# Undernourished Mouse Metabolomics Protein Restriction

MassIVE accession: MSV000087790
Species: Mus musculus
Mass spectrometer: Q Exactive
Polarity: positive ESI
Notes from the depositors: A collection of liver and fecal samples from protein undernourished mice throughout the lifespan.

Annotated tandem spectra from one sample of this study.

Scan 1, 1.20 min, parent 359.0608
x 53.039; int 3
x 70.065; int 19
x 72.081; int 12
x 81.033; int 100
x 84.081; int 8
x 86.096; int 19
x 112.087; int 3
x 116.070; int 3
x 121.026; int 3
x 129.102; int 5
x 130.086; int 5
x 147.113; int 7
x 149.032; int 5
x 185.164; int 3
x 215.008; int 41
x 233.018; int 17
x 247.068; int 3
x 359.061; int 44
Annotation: Ion formula C11H17N2NaO8P+; adduct and structure open. (p = 0.99).
Peaks: m/z 359.061 precursor; m/z 149.032 C5H6N2NaO2+; m/z 147.113 C6H15N2O2+; m/z 130.086 C6H12NO2+; m/z 129.102 C6H13N2O+; m/z 86.096 C5H12N+; m/z 84.081 C5H10N+; m/z 81.033 C5H5O+; m/z 72.081 C4H10N+; m/z 70.065 C4H8N+

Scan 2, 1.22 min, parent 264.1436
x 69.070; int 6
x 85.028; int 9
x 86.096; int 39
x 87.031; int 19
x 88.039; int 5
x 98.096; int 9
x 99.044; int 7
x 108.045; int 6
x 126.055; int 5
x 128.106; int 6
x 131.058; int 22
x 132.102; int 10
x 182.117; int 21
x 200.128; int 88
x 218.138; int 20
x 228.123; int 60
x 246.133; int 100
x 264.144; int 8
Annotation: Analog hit: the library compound | CC(C)(C)C(N)C(=O)OCC(=O)C(O)C(O)C(O)CO | [M+H]+ | delta -30.0106 | -CH2O. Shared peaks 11, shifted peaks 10. So [M+H]+ of C11H21NO6. The link is tentative.
Peaks: m/z 264.144 precursor; m/z 246.133 C11H20NO5+ (loss of H2O); m/z 228.123 C11H18NO4+ (loss of 2 H2O); m/z 218.138 C10H20NO4+ (loss of CH2O2); m/z 200.128 C10H18NO3+ (loss of CH2O2 + H2O); m/z 182.117 C10H16NO2+ (loss of CH6O4); m/z 132.102 C6H14NO2+; m/z 128.106 C7H14NO+; m/z 126.055 C6H8NO2+; m/z 98.096 C6H12N+; m/z 86.096 C5H12N+; m/z 85.028 C4H5O2+; m/z 69.070 C5H9+

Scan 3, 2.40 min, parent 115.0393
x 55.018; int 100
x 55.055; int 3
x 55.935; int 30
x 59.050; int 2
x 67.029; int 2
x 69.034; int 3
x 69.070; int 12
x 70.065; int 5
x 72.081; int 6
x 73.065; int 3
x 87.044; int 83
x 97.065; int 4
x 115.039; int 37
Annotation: Ion formula C5H7O3+; adduct and structure open. May be an in-source fragment. (p = 1.00).
Peaks: m/z 115.039 precursor; m/z 87.044 C4H7O2+ (loss of CO); m/z 55.018 C3H3O+ (loss of C2H4O2)

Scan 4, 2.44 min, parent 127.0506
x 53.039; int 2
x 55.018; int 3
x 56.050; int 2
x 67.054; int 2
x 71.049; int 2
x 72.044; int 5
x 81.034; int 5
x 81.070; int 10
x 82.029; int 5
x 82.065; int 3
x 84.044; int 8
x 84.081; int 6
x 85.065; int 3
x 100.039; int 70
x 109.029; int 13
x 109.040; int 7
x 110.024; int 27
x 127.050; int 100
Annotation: Ion formula C5H7N2O2+; adduct and structure open. (p = 1.00).
Peaks: m/z 127.050 precursor; m/z 110.024 C5H4NO2+ (loss of NH3); m/z 109.040 C5H5N2O+ (loss of H2O); m/z 100.039 C4H6NO2+ (loss of HCN); m/z 84.044 C4H6NO+ (loss of HNCO); m/z 82.029 C4H4NO+ (loss of CH3NO); m/z 72.044 C3H6NO+ (loss of C2HNO)

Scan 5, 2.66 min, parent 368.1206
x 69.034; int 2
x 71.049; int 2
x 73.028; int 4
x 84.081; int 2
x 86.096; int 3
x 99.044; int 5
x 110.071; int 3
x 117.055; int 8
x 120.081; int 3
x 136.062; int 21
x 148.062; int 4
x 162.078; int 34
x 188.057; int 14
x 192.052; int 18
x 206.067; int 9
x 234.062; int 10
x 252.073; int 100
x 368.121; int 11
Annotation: C14H18N5O7+; most likely C14H17N5O7 as [M+H]+. No structure assigned. Likely class: Purine nucleosides. (p = 0.99).
Peaks: m/z 368.121 precursor; m/z 252.073 C9H10N5O4+; m/z 206.067 C8H8N5O2+; m/z 192.052 C7H6N5O2+; m/z 188.057 C8H6N5O+; m/z 162.078 C7H8N5+; m/z 136.062 C5H6N5+; m/z 117.055 C5H9O3+; m/z 99.044 C5H7O2+
Candidates for C14H17N5O7 [M+H]+, with the chance of each: O=C(O)CC(Nc1ncnc2c1ncn2C1CC(O)C(CO)O1)C(=O)O (in silico): 0.21; something else: 0.79

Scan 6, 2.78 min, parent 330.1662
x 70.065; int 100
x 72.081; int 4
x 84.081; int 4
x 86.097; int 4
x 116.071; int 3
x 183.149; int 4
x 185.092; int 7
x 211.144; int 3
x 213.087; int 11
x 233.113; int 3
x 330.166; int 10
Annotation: C14H24N3O6+; most likely C14H23N3O6 as [M+H]+. No structure assigned. (p = 1.00).
Peaks: m/z 330.166 precursor; m/z 213.087 C9H13N2O4+; m/z 185.092 C8H13N2O3+; m/z 183.149 C10H19N2O+; m/z 86.097 C5H12N+; m/z 84.081 C5H10N+; m/z 72.081 C4H10N+; m/z 70.065 C4H8N+
Candidates for C14H23N3O6 [M+H]+, with the chance of each: Pro-Asp-Val, CC(C)C(NC(=O)C(CC(=O)O)NC(=O)C1CCCN1)C(=O)O: 0.48; something else: 0.52

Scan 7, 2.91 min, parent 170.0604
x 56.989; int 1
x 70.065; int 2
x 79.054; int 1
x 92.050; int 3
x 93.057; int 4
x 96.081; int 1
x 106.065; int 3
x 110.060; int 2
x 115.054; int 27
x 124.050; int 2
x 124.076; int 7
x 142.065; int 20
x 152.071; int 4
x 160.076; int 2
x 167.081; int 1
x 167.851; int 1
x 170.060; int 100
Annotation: Ion formula C11H8NO+; adduct and structure open. (p = 1.00).
Peaks: m/z 170.060 precursor; m/z 142.065 C10H8N+ (loss of CO); m/z 115.054 C9H7+ (loss of C2HNO)

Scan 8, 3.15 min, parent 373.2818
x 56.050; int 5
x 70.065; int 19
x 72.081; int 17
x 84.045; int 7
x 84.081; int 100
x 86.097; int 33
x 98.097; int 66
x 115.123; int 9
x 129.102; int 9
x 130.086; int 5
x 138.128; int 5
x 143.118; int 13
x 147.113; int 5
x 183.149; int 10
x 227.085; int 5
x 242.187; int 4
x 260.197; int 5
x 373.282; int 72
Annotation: C18H37N4O4+; most likely C18H36N4O4 as [M+H]+. No structure assigned. (p = 0.99).
Peaks: m/z 373.282 precursor; m/z 260.197 C12H26N3O3+; m/z 242.187 C12H24N3O2+; m/z 183.149 C10H19N2O+; m/z 147.113 C6H15N2O2+; m/z 143.118 C7H15N2O+; m/z 138.128 C9H16N+; m/z 130.086 C6H12NO2+; m/z 129.102 C6H13N2O+; m/z 115.123 C6H15N2+; m/z 98.097 C6H12N+; m/z 86.097 C5H12N+; m/z 84.081 C5H10N+; m/z 84.045 C4H6NO+; m/z 72.081 C4H10N+; m/z 70.065 C4H8N+; m/z 56.050 C3H6N+

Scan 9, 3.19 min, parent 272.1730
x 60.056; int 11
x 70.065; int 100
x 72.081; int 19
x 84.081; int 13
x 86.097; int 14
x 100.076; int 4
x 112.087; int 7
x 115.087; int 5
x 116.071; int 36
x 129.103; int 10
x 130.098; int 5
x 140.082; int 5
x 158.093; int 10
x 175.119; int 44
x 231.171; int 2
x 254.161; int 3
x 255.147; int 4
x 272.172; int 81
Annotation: C11H22N5O3+; most likely C11H21N5O3 as [M+H]+. No structure assigned. Likely class: Carboxylic acids and derivatives. (p = 0.96).
Peaks: m/z 272.172 precursor; m/z 255.147 C11H19N4O3+ (loss of NH3); m/z 175.119 C6H15N4O2+ (loss of C5H7NO); m/z 158.093 C6H12N3O2+; m/z 140.082 C6H10N3O+; m/z 130.098 C5H12N3O+; m/z 129.103 C6H13N2O+; m/z 116.071 C5H10NO2+; m/z 115.087 C5H11N2O+; m/z 112.087 C5H10N3+; m/z 100.076 C5H10NO+; m/z 86.097 C5H12N+; m/z 84.081 C5H10N+; m/z 72.081 C4H10N+; m/z 70.065 C4H8N+

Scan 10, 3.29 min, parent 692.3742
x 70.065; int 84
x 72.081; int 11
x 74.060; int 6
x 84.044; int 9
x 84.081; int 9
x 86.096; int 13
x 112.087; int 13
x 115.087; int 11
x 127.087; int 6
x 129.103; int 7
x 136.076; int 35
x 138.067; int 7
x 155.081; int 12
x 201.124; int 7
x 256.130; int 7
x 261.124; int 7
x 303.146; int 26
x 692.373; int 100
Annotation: C31H50N9O9+; most likely C31H49N9O9 as [M+H]+. No structure assigned. Likely class: Polypeptides. (p = 0.90).
Peaks: m/z 692.373 precursor; m/z 261.124 C14H17N2O3+; m/z 201.124 C9H17N2O3+; m/z 155.081 C7H11N2O2+; m/z 138.067 C6H8N3O+; m/z 136.076 C8H10NO+; m/z 129.103 C6H13N2O+; m/z 127.087 C6H11N2O+; m/z 115.087 C5H11N2O+; m/z 112.087 C5H10N3+; m/z 86.096 C5H12N+; m/z 84.081 C5H10N+; m/z 84.044 C4H6NO+; m/z 74.060 C3H8NO+; m/z 72.081 C4H10N+; m/z 70.065 C4H8N+
Candidates for C31H49N9O9 [M+H]+, with the chance of each: CC(C)C(NC(=O)C(NC(=O)CNC(=O)C1CCCN1C(=O)C(CCCNC(=N)N)NC(=O)C(N)Cc1ccc(O)cc1)C(C)O)C(=O)O (in silico): 0.14; something else: 0.86

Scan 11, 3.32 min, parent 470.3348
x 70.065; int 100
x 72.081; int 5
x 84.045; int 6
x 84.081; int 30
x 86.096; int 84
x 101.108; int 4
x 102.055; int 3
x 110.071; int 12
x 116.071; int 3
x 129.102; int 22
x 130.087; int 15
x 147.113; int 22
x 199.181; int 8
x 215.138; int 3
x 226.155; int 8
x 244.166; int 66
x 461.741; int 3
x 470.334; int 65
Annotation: C23H44N5O5+; most likely C23H43N5O5 as [M+H]+. No structure assigned. Likely class: Polypeptides. (p = 0.99).
Peaks: m/z 470.334 precursor; m/z 244.166 C11H22N3O3+; m/z 226.155 C11H20N3O2+; m/z 199.181 C11H23N2O+; m/z 147.113 C6H15N2O2+; m/z 130.087 C6H12NO2+; m/z 129.102 C6H13N2O+; m/z 110.071 C5H8N3+; m/z 101.108 C5H13N2+; m/z 86.096 C5H12N+; m/z 84.081 C5H10N+; m/z 84.045 C4H6NO+; m/z 72.081 C4H10N+; m/z 70.065 C4H8N+

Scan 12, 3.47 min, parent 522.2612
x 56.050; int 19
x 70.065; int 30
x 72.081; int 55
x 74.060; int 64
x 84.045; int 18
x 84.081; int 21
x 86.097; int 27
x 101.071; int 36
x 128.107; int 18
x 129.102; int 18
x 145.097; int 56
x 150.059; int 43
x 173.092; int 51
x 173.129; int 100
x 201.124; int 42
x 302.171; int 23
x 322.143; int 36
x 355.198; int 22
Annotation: C21H40N5O8S+; most likely C21H39N5O8S as [M+H]+. No structure assigned. (p = 0.96).
Peaks: m/z 355.198 C16H27N4O5+; m/z 322.143 C12H24N3O5S+; m/z 302.171 C13H24N3O5+; m/z 201.124 C9H17N2O3+; m/z 173.129 C8H17N2O2+; m/z 173.092 C7H13N2O3+; m/z 150.059 C5H12NO2S+; m/z 145.097 C6H13N2O2+; m/z 129.102 C6H13N2O+; m/z 128.107 C7H14NO+; m/z 101.071 C4H9N2O+; m/z 86.097 C5H12N+; m/z 84.081 C5H10N+; m/z 84.045 C4H6NO+; m/z 74.060 C3H8NO+; m/z 72.081 C4H10N+; m/z 70.065 C4H8N+; m/z 56.050 C3H6N+

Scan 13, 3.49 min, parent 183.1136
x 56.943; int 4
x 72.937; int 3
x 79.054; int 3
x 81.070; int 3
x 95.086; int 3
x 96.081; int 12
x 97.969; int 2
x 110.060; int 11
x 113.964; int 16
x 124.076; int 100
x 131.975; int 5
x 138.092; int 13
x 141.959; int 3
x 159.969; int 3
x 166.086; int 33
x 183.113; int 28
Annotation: Ion formula C9H15N2O2+; adduct and structure open. (p = 1.00).
Peaks: m/z 183.113 precursor; m/z 166.086 C9H12NO2+ (loss of NH3); m/z 138.092 C8H12NO+ (loss of CH3NO); m/z 124.076 C7H10NO+ (loss of C2H5NO); m/z 110.060 C6H8NO+ (loss of C3H7NO); m/z 96.081 C6H10N+ (loss of C3H5NO2)

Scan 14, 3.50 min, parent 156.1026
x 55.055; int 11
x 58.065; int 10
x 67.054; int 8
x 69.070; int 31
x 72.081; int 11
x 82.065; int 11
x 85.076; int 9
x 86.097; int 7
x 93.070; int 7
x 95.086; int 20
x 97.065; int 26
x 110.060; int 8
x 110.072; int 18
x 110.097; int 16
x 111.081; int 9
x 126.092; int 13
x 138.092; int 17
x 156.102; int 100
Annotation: Ion formula C8H14NO2+; adduct and structure open. (p = 0.99).
Peaks: m/z 156.102 precursor; m/z 138.092 C8H12NO+ (loss of H2O); m/z 126.092 C7H12NO+ (loss of CH2O); m/z 111.081 C7H11O+ (loss of CH3NO); m/z 110.097 C7H12N+ (loss of CH2O2); m/z 110.060 C6H8NO+ (loss of C2H6O); m/z 97.065 C6H9O+ (loss of C2H5NO); m/z 95.086 C7H11+ (loss of CH3NO2); m/z 93.070 C7H9+ (loss of CH5NO2); m/z 86.097 C5H12N+ (loss of C3H2O2); m/z 82.065 C5H8N+ (loss of C3H6O2); m/z 72.081 C4H10N+ (loss of C4H4O2); m/z 69.070 C5H9+ (loss of C3H5NO2); m/z 67.054 C5H7+ (loss of C3H7NO2); m/z 58.065 C3H8N+ (loss of C5H6O2); m/z 55.055 C4H7+

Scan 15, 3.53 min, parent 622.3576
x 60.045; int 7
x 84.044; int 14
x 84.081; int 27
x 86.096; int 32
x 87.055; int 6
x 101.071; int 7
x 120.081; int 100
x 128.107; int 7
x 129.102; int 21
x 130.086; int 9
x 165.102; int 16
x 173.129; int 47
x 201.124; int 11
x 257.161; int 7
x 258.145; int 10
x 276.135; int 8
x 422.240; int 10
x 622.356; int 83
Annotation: C29H48N7O8+; most likely C29H47N7O8 as [M+H]+. No structure assigned. (p = 0.94).
Peaks: m/z 622.356 precursor; m/z 422.240 C20H32N5O5+; m/z 276.135 C14H18N3O3+; m/z 258.145 C11H20N3O4+; m/z 257.161 C11H21N4O3+; m/z 201.124 C9H17N2O3+; m/z 173.129 C8H17N2O2+; m/z 165.102 C9H13N2O+; m/z 130.086 C6H12NO2+; m/z 129.102 C6H13N2O+; m/z 128.107 C7H14NO+; m/z 120.081 C8H10N+; m/z 101.071 C4H9N2O+; m/z 87.055 C3H7N2O+; m/z 86.096 C5H12N+; m/z 84.081 C5H10N+; m/z 84.044 C4H6NO+; m/z 60.045 C2H6NO+
Candidates for C29H47N7O8 [M+H]+, with the chance of each: CCC(C)C(NC(=O)C(N)CO)C(=O)NC(Cc1ccccc1)C(=O)NC(CCC(N)=O)C(=O)NC(CCCCN)C(=O)O (in silico): 0.19; something else: 0.81

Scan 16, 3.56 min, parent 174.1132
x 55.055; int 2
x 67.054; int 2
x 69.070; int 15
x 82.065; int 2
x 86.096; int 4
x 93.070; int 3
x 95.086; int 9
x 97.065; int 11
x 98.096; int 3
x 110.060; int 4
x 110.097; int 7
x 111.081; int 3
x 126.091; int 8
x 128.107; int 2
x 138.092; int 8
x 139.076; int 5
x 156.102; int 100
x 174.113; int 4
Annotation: C8H16NO3+; most likely C8H15NO3 as [M+H]+. No structure assigned. (p = 0.97).
Peaks: m/z 174.113 precursor; m/z 156.102 C8H14NO2+ (loss of H2O); m/z 139.076 C8H11O2+ (loss of H2O + NH3); m/z 138.092 C8H12NO+ (loss of 2 H2O); m/z 126.091 C7H12NO+ (loss of CH4O2); m/z 110.097 C7H12N+ (loss of CH2O2 + H2O); m/z 97.065 C6H9O+ (loss of C2H7NO2); m/z 95.086 C7H11+ (loss of CH5NO3); m/z 69.070 C5H9+

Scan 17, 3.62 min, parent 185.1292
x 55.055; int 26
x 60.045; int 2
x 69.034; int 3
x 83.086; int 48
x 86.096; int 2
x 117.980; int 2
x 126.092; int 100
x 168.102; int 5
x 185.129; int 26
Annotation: Ion formula C9H17N2O2+; adduct and structure open. (p = 0.94).
Peaks: m/z 185.129 precursor; m/z 168.102 C9H14NO2+ (loss of NH3); m/z 126.092 C7H12NO+ (loss of C2H5NO); m/z 83.086 C6H11+; m/z 55.055 C4H7+

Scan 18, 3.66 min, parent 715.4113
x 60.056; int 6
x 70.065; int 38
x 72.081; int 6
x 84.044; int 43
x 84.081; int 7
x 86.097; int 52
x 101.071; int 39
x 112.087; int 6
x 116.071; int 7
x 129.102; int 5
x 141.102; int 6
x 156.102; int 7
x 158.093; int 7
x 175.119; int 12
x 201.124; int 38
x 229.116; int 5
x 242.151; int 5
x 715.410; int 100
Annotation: C30H55N10O10+; most likely C30H54N10O10 as [M+H]+. No structure assigned. Likely class: Polypeptides. (p = 0.96).
Peaks: m/z 715.410 precursor; m/z 242.151 C11H20N3O3+; m/z 201.124 C9H17N2O3+; m/z 175.119 C6H15N4O2+; m/z 158.093 C6H12N3O2+; m/z 156.102 C8H14NO2+; m/z 141.102 C7H13N2O+; m/z 129.102 C6H13N2O+; m/z 116.071 C5H10NO2+; m/z 112.087 C5H10N3+; m/z 101.071 C4H9N2O+; m/z 86.097 C5H12N+; m/z 84.081 C5H10N+; m/z 84.044 C4H6NO+; m/z 72.081 C4H10N+; m/z 70.065 C4H8N+

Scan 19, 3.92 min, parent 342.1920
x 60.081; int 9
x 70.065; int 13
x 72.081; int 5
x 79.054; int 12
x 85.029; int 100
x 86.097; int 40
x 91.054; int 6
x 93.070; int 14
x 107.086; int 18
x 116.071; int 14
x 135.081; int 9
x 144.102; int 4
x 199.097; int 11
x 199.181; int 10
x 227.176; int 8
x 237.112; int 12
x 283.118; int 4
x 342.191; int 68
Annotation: Lipid: CAR 10:3;O2 (C17H27NO6, [M+H]+).
Peaks: m/z 342.191 precursor; m/z 283.118 C14H19O6+ (loss of C3H9N); m/z 237.112 C13H17O4+; m/z 199.097 C10H15O4+; m/z 144.102 C7H14NO2+; m/z 135.081 C9H11O+; m/z 116.071 C5H10NO2+; m/z 107.086 C8H11+; m/z 93.070 C7H9+; m/z 91.054 C7H7+; m/z 86.097 C5H12N+; m/z 85.029 C4H5O2+; m/z 79.054 C6H7+; m/z 72.081 C4H10N+; m/z 70.065 C4H8N+; m/z 60.081 C3H10N+

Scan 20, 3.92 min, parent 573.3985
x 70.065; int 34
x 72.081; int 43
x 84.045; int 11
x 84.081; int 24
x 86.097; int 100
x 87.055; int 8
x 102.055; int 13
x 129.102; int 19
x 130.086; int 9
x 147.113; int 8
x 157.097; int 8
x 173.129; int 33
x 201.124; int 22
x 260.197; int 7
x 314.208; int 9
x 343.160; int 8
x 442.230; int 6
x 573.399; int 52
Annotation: C27H53N6O7+; most likely C27H52N6O7 as [M+H]+. No structure assigned. Likely class: Carboxylic acids and derivatives. (p = 0.95).
Peaks: m/z 573.399 precursor; m/z 343.160 C14H23N4O6+; m/z 314.208 C15H28N3O4+; m/z 260.197 C12H26N3O3+; m/z 201.124 C9H17N2O3+; m/z 173.129 C8H17N2O2+; m/z 157.097 C7H13N2O2+; m/z 147.113 C6H15N2O2+; m/z 130.086 C6H12NO2+; m/z 129.102 C6H13N2O+; m/z 102.055 C4H8NO2+; m/z 87.055 C3H7N2O+; m/z 86.097 C5H12N+; m/z 84.081 C5H10N+; m/z 84.045 C4H6NO+; m/z 72.081 C4H10N+; m/z 70.065 C4H8N+

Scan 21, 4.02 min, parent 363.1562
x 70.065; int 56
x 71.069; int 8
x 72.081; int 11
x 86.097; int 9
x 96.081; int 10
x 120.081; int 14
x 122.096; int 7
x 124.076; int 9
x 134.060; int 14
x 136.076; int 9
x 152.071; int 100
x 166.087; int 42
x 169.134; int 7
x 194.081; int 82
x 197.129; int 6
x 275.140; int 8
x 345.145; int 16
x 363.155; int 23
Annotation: C18H23N2O6+; most likely C18H22N2O6 as [M+H]+. No structure assigned. (p = 0.80).
Peaks: m/z 363.155 precursor; m/z 345.145 C18H21N2O5+ (loss of H2O); m/z 275.140 C15H19N2O3+ (loss of C3H4O3); m/z 197.129 C10H17N2O2+; m/z 194.081 C10H12NO3+; m/z 169.134 C9H17N2O+; m/z 166.087 C9H12NO2+; m/z 152.071 C8H10NO2+; m/z 136.076 C8H10NO+; m/z 134.060 C8H8NO+; m/z 124.076 C7H10NO+; m/z 122.096 C8H12N+; m/z 120.081 C8H10N+; m/z 96.081 C6H10N+; m/z 86.097 C5H12N+; m/z 72.081 C4H10N+; m/z 70.065 C4H8N+

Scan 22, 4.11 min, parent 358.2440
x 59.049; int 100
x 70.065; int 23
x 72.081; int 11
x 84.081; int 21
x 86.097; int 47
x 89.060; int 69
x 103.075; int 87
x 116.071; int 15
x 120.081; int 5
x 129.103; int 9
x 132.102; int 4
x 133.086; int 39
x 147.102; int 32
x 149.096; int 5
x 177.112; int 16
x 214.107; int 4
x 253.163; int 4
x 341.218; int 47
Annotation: Ion formula C15H36NO8+; adduct and structure open. Likely class: Organooxygen compounds. (p = 1.00).
Peaks: m/z 341.218 C15H33O8+ (loss of NH3); m/z 177.112 C8H17O4+; m/z 149.096 C10H13O+; m/z 147.102 C7H15O3+; m/z 133.086 C6H13O3+; m/z 103.075 C5H11O2+; m/z 89.060 C4H9O2+; m/z 59.049 C3H7O+

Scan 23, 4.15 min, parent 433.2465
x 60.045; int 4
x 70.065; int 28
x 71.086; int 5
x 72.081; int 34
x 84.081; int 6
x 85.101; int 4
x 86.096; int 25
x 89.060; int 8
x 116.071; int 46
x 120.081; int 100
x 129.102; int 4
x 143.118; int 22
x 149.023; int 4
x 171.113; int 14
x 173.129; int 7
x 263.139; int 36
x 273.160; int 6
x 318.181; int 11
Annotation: C22H33N4O5+; most likely C22H32N4O5 as [M+H]+. No structure assigned. (p = 0.97).
Peaks: m/z 318.181 C17H24N3O3+; m/z 273.160 C16H21N2O2+; m/z 263.139 C14H19N2O3+; m/z 173.129 C8H17N2O2+; m/z 171.113 C8H15N2O2+; m/z 149.023 C8H5O3+; m/z 143.118 C7H15N2O+; m/z 129.102 C6H13N2O+; m/z 120.081 C8H10N+; m/z 116.071 C5H10NO2+; m/z 86.096 C5H12N+; m/z 84.081 C5H10N+; m/z 72.081 C4H10N+; m/z 71.086 C5H11+; m/z 70.065 C4H8N+; m/z 60.045 C2H6NO+
Candidates for C22H32N4O5 [M+H]+, with the chance of each: CC(N)C(=O)NC(C(=O)NC(Cc1ccccc1)C(=O)N1CCCC1C(=O)O)C(C)C (in silico): 0.14; something else: 0.86

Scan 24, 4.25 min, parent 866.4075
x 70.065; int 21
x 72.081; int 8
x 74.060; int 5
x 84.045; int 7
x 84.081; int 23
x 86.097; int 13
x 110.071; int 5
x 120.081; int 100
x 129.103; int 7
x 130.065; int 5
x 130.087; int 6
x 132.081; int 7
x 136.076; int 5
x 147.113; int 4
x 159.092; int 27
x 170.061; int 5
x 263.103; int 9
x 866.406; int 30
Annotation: C41H56N9O12+; most likely C41H55N9O12 as [M+H]+. No structure assigned. (p = 0.91).
Peaks: m/z 866.406 precursor; m/z 263.103 C13H15N2O4+; m/z 170.061 C11H8NO+; m/z 159.092 C10H11N2+; m/z 147.113 C6H15N2O2+; m/z 136.076 C8H10NO+; m/z 132.081 C9H10N+; m/z 130.087 C6H12NO2+; m/z 130.065 C9H8N+; m/z 129.103 C6H13N2O+; m/z 120.081 C8H10N+; m/z 110.071 C5H8N3+; m/z 86.097 C5H12N+; m/z 84.081 C5H10N+; m/z 84.045 C4H6NO+; m/z 74.060 C3H8NO+; m/z 72.081 C4H10N+; m/z 70.065 C4H8N+
Candidates for C41H55N9O12 [M+H]+, with the chance of each: CC(=O)NC(C)C(=O)NC(Cc1ccccc1)C(=O)NC(CC(=O)O)C(=O)NCC(=O)NC(C(=O)NC(Cc1c[nH]c2ccccc12)C(=O)NC(CCCCN)C(=O)O)C(C)O (in silico): 0.12; something else: 0.88

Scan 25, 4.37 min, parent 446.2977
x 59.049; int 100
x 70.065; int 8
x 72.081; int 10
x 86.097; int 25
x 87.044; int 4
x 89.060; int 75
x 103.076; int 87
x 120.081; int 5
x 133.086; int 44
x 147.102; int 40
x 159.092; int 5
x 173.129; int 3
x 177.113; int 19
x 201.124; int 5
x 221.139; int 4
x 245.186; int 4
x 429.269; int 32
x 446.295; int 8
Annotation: Ion formula C19H44NO10+; adduct and structure open. (p = 1.00).
Peaks: m/z 446.295 precursor; m/z 429.269 C19H41O10+ (loss of NH3); m/z 177.113 C8H17O4+; m/z 147.102 C7H15O3+; m/z 133.086 C6H13O3+; m/z 103.076 C5H11O2+; m/z 89.060 C4H9O2+; m/z 59.049 C3H7O+

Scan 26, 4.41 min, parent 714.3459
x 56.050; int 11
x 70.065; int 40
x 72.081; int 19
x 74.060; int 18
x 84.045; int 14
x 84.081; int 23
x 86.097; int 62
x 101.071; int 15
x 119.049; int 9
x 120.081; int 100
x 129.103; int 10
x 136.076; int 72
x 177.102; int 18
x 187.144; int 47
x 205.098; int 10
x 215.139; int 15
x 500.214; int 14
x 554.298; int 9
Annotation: C34H48N7O10+; most likely C34H47N7O10 as [M+H]+. No structure assigned. (p = 0.98).
Peaks: m/z 500.214 C24H30N5O7+; m/z 215.139 C10H19N2O3+; m/z 205.098 C11H13N2O2+; m/z 187.144 C9H19N2O2+; m/z 177.102 C10H13N2O+; m/z 136.076 C8H10NO+; m/z 129.103 C6H13N2O+; m/z 120.081 C8H10N+; m/z 119.049 C8H7O+; m/z 101.071 C4H9N2O+; m/z 86.097 C5H12N+; m/z 84.081 C5H10N+; m/z 84.045 C4H6NO+; m/z 74.060 C3H8NO+; m/z 72.081 C4H10N+; m/z 70.065 C4H8N+; m/z 56.050 C3H6N+
Candidates for C34H47N7O10 [M+H]+, with the chance of each: CC(C)CC(NC(=O)C(N)C(C)O)C(=O)NC(Cc1ccc(O)cc1)C(=O)NCC(=O)NC(Cc1ccccc1)C(=O)NC(CC(N)=O)C(=O)O (in silico): 0.17; something else: 0.83

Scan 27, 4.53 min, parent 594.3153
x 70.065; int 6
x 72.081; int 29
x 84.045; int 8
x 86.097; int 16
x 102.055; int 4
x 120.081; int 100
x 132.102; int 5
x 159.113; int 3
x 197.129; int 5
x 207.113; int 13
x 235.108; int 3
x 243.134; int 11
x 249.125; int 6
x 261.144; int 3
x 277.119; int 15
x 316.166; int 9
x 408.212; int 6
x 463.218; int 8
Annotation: C28H44N5O9+; most likely C28H43N5O9 as [M+H]+. No structure assigned. (p = 0.96).
Peaks: m/z 463.218 C22H31N4O7+; m/z 408.212 C20H30N3O6+; m/z 316.166 C17H22N3O3+; m/z 277.119 C14H17N2O4+; m/z 249.125 C13H17N2O3+; m/z 243.134 C11H19N2O4+; m/z 207.113 C11H15N2O2+; m/z 197.129 C10H17N2O2+; m/z 132.102 C6H14NO2+; m/z 120.081 C8H10N+; m/z 102.055 C4H8NO2+; m/z 86.097 C5H12N+; m/z 84.045 C4H6NO+; m/z 72.081 C4H10N+; m/z 70.065 C4H8N+

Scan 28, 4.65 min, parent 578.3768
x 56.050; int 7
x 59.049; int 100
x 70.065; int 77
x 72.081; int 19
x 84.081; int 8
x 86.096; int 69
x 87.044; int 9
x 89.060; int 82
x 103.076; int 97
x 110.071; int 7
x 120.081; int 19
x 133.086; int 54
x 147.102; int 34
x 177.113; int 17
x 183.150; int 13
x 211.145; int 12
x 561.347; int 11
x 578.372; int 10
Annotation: Ion formula C25H56NO13+; adduct and structure open. (p = 0.99).
Peaks: m/z 578.372 precursor; m/z 561.347 C25H53O13+ (loss of NH3); m/z 177.113 C8H17O4+; m/z 147.102 C7H15O3+; m/z 133.086 C6H13O3+; m/z 103.076 C5H11O2+; m/z 89.060 C4H9O2+; m/z 87.044 C4H7O2+; m/z 59.049 C3H7O+

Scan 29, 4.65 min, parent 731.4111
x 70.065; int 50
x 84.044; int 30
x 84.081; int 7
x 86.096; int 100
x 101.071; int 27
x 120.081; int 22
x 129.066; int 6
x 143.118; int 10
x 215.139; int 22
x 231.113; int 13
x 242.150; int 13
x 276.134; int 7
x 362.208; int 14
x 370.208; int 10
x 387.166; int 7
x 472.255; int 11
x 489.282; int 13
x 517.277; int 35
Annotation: C35H55N8O9+; most likely C35H54N8O9 as [M+H]+. No structure assigned. (p = 0.96).
Peaks: m/z 517.277 C25H37N6O6+; m/z 276.134 C14H18N3O3+; m/z 242.150 C11H20N3O3+; m/z 231.113 C13H15N2O2+; m/z 215.139 C10H19N2O3+; m/z 143.118 C7H15N2O+; m/z 129.066 C5H9N2O2+; m/z 120.081 C8H10N+; m/z 101.071 C4H9N2O+; m/z 86.096 C5H12N+; m/z 84.081 C5H10N+; m/z 84.044 C4H6NO+; m/z 70.065 C4H8N+
